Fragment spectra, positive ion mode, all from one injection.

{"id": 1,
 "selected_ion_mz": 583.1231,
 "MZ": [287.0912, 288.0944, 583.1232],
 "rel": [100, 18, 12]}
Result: Unassigned.

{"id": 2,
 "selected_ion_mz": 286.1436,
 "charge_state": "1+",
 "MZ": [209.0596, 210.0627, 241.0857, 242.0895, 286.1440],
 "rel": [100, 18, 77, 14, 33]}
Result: Composition C17H20NO3+; not identified further. Estimated probability 0.98.
Fragment ions: 286.1440: C17H20NO3+ (precursor) | 241.0857: C15H13O3+ | 209.0596: C14H9O2+

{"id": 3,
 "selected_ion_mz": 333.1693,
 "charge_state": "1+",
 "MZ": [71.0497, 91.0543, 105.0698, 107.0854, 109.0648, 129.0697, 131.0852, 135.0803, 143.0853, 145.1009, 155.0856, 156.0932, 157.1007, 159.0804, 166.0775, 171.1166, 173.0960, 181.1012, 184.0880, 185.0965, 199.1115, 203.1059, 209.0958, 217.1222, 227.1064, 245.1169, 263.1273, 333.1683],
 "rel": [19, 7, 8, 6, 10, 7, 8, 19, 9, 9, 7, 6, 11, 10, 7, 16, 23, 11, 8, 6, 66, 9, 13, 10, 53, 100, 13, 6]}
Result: Level 3: related to the [M+H]+ ion of 9-methyl-3,6-dimethylidene-2,8-dioxo-dodecahydroazuleno[4,5-b]furan-4-yl 2-(hydroxymethyl)prop-2-enoate, C=C(CO)C(=O)OC1CC(=C)C2CC(=O)C(C)C2C2OC(=O)C(=C)C12, with +H2 -O (-13.9793 Da). Ion C19H25O5+, neutral C19H24O5. Treat the relationship as a lead only.
Fragment ions: 333.1683: C19H25O5+ (precursor) | 263.1273: C15H19O4+ | 245.1169: C15H17O3+ | 227.1064: C15H15O2+ | 217.1222: C14H17O2+ | 203.1059: C13H15O2+ | 199.1115: C14H15O+ | 185.0965: C13H13O+ | 181.1012: C14H13+ | 173.0960: C12H13O+ | 171.1166: C13H15+ | 159.0804: C11H11O+ | 157.1007: C12H13+ | 155.0856: C12H11+ | 145.1009: C11H13+ | 143.0853: C11H11+ | 135.0803: C9H11O+ | 131.0852: C10H11+ | 129.0697: C10H9+ | 107.0854: C8H11+ | 105.0698: C8H9+ | 91.0543: C7H7+ | 71.0497: C4H7O+

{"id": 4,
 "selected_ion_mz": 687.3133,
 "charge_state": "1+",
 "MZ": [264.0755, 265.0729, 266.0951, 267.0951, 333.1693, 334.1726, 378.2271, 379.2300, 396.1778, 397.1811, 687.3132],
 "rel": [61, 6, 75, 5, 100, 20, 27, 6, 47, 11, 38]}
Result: Likely formula C19H24O5 ([2M+Na]+, ion C38H48NaO10+). Another ion of the same compound would help confirm this. Estimated probability 0.93.
Fragment ions: 687.3132: C38H48NaO10+ (precursor) | 396.1778: C20H28O8+• | 333.1693: C19H25O5+ | 264.0755: C15H13NaO3+•

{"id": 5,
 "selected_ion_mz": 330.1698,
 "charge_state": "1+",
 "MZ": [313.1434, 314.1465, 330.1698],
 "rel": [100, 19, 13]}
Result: Composition C19H24NO4+; not identified further. Estimated probability 0.96.
Fragment ions: 330.1698: C19H24NO4+ (precursor) | 313.1434: C19H21O4+

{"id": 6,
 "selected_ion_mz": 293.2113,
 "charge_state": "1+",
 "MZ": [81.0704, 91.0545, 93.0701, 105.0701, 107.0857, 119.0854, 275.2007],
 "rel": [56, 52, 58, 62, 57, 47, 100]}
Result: Composition C18H29O3+; not identified further. Estimated probability 1.00.
Fragment ions: 275.2007: C18H27O2+ | 119.0854: C9H11+ | 107.0857: C8H11+ | 105.0701: C8H9+ | 93.0701: C7H9+ | 91.0545: C7H7+ | 81.0704: C6H9+

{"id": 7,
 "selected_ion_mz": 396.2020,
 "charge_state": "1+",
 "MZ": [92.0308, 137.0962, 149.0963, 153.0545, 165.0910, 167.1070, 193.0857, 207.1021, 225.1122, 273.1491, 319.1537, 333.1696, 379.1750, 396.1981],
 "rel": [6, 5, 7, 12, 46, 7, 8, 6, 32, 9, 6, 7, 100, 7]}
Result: Likely formula C20H26O7 ([M+NH4]+, ion C20H30NO7+). Estimated probability 0.97.
Fragment ions: 396.1981: C20H30NO7+ (precursor) | 379.1750: C20H27O7+ | 333.1696: C19H25O5+ | 319.1537: C18H23O5+ | 273.1491: C17H21O3+ | 225.1122: C12H17O4+ | 207.1021: C12H15O3+ | 193.0857: C11H13O3+ | 167.1070: C10H15O2+ | 165.0910: C10H13O2+ | 153.0545: C8H9O3+ | 149.0963: C10H13O+ | 137.0962: C9H13O+

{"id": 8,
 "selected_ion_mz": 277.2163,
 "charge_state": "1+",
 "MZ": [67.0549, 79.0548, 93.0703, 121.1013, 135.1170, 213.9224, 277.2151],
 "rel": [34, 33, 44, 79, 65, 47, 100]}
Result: Composition C18H29O2+; not identified further. Estimated probability 1.00.
Fragment ions: 277.2151: C18H29O2+ (precursor) | 135.1170: C10H15+ | 121.1013: C9H13+ | 93.0703: C7H9+ | 79.0548: C6H7+ | 67.0549: C5H7+

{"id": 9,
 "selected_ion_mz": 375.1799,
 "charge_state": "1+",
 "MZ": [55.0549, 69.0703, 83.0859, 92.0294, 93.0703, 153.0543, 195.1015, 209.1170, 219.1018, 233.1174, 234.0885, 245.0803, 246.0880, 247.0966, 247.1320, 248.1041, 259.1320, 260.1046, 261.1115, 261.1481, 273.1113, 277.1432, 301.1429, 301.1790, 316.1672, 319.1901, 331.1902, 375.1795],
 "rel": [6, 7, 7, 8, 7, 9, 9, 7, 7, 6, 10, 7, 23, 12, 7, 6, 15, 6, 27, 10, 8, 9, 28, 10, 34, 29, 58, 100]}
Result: Ion formula probably C21H27O6+. Estimated probability 0.76.
Fragment ions: 375.1795: C21H27O6+ (precursor) | 331.1902: C20H27O4+ | 319.1901: C19H27O4+ | 316.1672: C19H24O4+• | 301.1790: C19H25O3+ | 301.1429: C18H21O4+ | 277.1432: C16H21O4+ | 273.1113: C16H17O4+ | 261.1481: C16H21O3+ | 261.1115: C15H17O4+ | 260.1046: C15H16O4+• | 259.1320: C16H19O3+ | 248.1041: C14H16O4+• | 247.1320: C15H19O3+ | 247.0966: C14H15O4+ | 246.0880: C14H14O4+• | 245.0803: C14H13O4+ | 234.0885: C13H14O4+• | 233.1174: C14H17O3+ | 219.1018: C13H15O3+ | 209.1170: C12H17O3+ | 195.1015: C11H15O3+ | 153.0543: C8H9O3+ | 93.0703: C7H9+ | 83.0859: C6H11+ | 69.0703: C5H9+ | 55.0549: C4H7+

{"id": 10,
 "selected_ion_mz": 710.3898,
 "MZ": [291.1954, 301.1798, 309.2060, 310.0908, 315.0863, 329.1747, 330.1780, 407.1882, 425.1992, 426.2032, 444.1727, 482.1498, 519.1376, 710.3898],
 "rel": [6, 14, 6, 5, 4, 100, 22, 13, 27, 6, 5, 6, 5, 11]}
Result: Unknown.

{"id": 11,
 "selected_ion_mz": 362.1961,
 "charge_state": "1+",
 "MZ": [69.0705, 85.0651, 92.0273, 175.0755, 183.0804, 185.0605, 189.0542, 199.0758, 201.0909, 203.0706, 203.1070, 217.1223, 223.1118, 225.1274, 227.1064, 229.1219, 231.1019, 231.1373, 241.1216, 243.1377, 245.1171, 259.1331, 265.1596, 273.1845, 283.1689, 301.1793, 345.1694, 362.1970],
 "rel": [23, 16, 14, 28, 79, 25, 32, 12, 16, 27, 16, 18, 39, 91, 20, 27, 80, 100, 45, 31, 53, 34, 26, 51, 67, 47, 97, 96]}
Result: Ion formula probably C20H28NO5+. Estimated probability 0.81.
Fragment ions: 362.1970: C20H28NO5+ (precursor) | 345.1694: C20H25O5+ | 301.1793: C19H25O3+ | 283.1689: C19H23O2+ | 273.1845: C18H25O2+ | 265.1596: C19H21O+ | 259.1331: C16H19O3+ | 245.1171: C15H17O3+ | 243.1377: C16H19O2+ | 241.1216: C16H17O2+ | 231.1373: C15H19O2+ | 231.1019: C14H15O3+ | 229.1219: C15H17O2+ | 227.1064: C15H15O2+ | 225.1274: C16H17O+ | 217.1223: C14H17O2+ | 203.1070: C13H15O2+ | 203.0706: C12H11O3+ | 201.0909: C13H13O2+ | 199.0758: C13H11O2+ | 189.0542: C11H9O3+ | 185.0605: C12H9O2+ | 183.0804: C13H11O+ | 175.0755: C11H11O2+ | 85.0651: C5H9O+ | 69.0705: C5H9+

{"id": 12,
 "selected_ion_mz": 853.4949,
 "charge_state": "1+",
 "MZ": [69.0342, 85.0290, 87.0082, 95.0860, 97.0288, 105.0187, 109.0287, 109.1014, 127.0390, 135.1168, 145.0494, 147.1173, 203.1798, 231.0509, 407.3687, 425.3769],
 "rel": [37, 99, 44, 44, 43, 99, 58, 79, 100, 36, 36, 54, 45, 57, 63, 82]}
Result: Composition C45H73O15+; not identified further. Class: Prenol lipids. Estimated probability 0.98.
Fragment ions: 425.3769: C30H49O+ | 231.0509: C9H11O7+ | 203.1798: C15H23+ | 147.1173: C11H15+ | 145.0494: C6H9O4+ | 135.1168: C10H15+ | 127.0390: C6H7O3+ | 109.1014: C8H13+ | 109.0287: C6H5O2+ | 105.0187: C3H5O4+ | 97.0288: C5H5O2+ | 95.0860: C7H11+ | 87.0082: C3H3O3+ | 85.0290: C4H5O2+ | 69.0342: C4H5O+
